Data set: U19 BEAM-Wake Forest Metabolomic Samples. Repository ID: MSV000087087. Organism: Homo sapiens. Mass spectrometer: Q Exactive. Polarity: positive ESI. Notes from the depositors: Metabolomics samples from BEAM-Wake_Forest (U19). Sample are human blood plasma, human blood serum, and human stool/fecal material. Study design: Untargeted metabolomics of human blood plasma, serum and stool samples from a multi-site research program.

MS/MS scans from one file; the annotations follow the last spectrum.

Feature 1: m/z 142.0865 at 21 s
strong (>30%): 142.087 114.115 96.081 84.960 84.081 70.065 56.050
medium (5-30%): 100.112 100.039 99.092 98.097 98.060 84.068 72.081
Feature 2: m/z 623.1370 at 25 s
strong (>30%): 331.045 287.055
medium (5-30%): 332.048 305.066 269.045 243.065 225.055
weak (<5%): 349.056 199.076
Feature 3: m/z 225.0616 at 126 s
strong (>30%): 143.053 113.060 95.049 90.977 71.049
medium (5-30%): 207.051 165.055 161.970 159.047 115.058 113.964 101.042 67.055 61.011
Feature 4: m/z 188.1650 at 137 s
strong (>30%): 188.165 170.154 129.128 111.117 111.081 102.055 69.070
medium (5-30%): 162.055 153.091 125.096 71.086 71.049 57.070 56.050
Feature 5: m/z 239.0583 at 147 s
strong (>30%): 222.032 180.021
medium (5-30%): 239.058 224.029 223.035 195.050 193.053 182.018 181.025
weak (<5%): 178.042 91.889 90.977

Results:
1 (142.0865): Peaks explained: 70.065 C4H8N+, 56.050 C3H6N+. Composition C7H12NO2+; not identified further. May be an in-source fragment.
2 (623.1370): Formula C23H26F3N4O11P ([M+H]+), rings plus double bonds: 12. No structure assigned.
3 (225.0616): Ion C8H17O3S2+, likely [M+H]+ of C8H16O3S2; structure open.
4 (188.1650): Composition C10H22NO2+; not identified further.
5 (239.0583): Ion C11H12ClN2O2+, likely [M+H]+ of C11H11ClN2O2; structure open.
Ranked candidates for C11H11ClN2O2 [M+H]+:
- NC(Cc1c[nH]c2cc(Cl)ccc12)C(=O)O: 0.27
- NC(Cc1c[nH]c2c(Cl)cccc12)C(=O)O: 0.10
- 2-amino-3-(4-chloro-1H-indol-3-yl)propanoic acid, NC(Cc1c[nH]c2cccc(Cl)c12)C(=O)O: 0.06
- 5-chloro-dl-tryptophan, NC(Cc1c[nH]c2ccc(Cl)cc12)C(=O)O: 0.05
- not listed: 0.52
